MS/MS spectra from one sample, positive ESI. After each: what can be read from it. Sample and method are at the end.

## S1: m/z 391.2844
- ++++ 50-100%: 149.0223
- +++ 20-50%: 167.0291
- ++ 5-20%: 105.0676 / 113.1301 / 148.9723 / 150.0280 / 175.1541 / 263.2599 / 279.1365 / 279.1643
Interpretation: Ion C24H39O4+, likely [M+H]+ of C24H38O4; structure open. Estimated probability 0.94. RT = 8.4 min.
Peak assignments: m/z 149.0223 C8H5O3+

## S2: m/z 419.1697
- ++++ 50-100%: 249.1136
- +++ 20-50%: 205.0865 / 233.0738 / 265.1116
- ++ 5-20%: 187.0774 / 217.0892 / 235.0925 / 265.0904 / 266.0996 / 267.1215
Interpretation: Ion formula C22H27O8+; adduct and structure open. Estimated probability 0.92. RT = 2.7 min.
Peak assignments: m/z 187.0774 C12H11O2+; m/z 205.0865 C12H13O3+; m/z 249.1136 C14H17O4+; m/z 265.0904 C10H17O8+; m/z 267.1215 C14H19O5+

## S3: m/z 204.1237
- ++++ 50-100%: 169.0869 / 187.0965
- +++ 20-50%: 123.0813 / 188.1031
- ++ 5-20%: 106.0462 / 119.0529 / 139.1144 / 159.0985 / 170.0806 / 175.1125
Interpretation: Ion C9H18NO4+, likely [M+NH4]+ of C9H14O4; structure open. Estimated probability 0.93. RT = 2.4 min.
Peak assignments: m/z 123.0813 C8H11O+ (CH7NO3 lost); m/z 169.0869 C9H13O3+ (H2O + NH3 lost); m/z 170.0806 C8H12NO3+ (CH6O lost); m/z 187.0965 C9H15O4+ (NH3 lost)
Candidates for C9H14O4 [M+NH4]+, with the chance of each: 0.12 5-(2-Methylpropyl)tetrahydro-2-oxo-3-furancarboxylic acid, CC(C)CC1CC(C(=O)O)C(=O)O1; 0.05 5-Butyltetrahydro-2-oxo-3-furancarboxylic acid, CCCCC1CC(C(=O)O)C(=O)O1; 0.03 3-(Carboxymethyl)-2,2-dimethylcyclobutanecarboxylic acid, CC1(C)C(CC(=O)O)CC1C(=O)O; 0.03 4-butyl-5-oxooxolane-2-carboxylic acid, CCCCC1CC(C(=O)O)OC1=O; 0.77 none of these

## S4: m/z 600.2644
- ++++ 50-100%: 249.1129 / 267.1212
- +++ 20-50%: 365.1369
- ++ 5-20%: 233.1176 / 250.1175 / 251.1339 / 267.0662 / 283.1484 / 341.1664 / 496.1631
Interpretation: Lyoniresinol 9'-glucoside, COc1cc(C2c3c(cc(OC)c(O)c3OC)CC(CO)C2COC2OC(CO)C(O)C(O)C2O)cc(OC)c1O or a close isomer (C28H38O13, [M+NH4]+). Estimated probability 0.98. RT = 2.7 min.
Peak assignments: m/z 233.1176 C14H17O3+; m/z 249.1129 C14H17O4+; m/z 267.0662 C16H11O4+; m/z 267.1212 C14H19O5+; m/z 283.1484 C22H19+
Candidates for C28H38O13 [M+NH4]+, with the chance of each: 0.45 Lyoniresinol 9'-glucoside, COc1cc(C2c3c(cc(OC)c(O)c3OC)CC(CO)C2COC2OC(CO)C(O)C(O)C2O)cc(OC)c1O; 0.16 Lyoniresinol 9-glucoside, COc1cc(C2c3c(cc(OC)c(O)c3OC)CC(COC3OC(CO)C(O)C(O)C3O)C2CO)cc(OC)c1O; 0.39 none of these

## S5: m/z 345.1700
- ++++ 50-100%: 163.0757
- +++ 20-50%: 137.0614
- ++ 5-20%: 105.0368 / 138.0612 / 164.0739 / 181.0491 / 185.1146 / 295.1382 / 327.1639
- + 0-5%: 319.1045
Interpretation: Ion formula C20H25O5+; adduct and structure open. Estimated probability 0.97. RT = 3.0 min.
Peak assignments: m/z 137.0614 C8H9O2+; m/z 163.0757 C10H11O2+; m/z 181.0491 C9H9O4+
Candidates for C20H26O6 [M+H-H2O]+, with the chance of each: 0.21 Secoisolariciresinol, COc1cc(CC(CO)C(CO)Cc2ccc(O)c(OC)c2)ccc1O; 0.79 none of these

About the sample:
Source: Homo sapiens
Acquired on: maXis
Treatment: decomposition of donor body outdoors
Clinical group: deceased
Material: skin swab
Method: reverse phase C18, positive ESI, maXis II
Extract: 80% methanol
Dataset: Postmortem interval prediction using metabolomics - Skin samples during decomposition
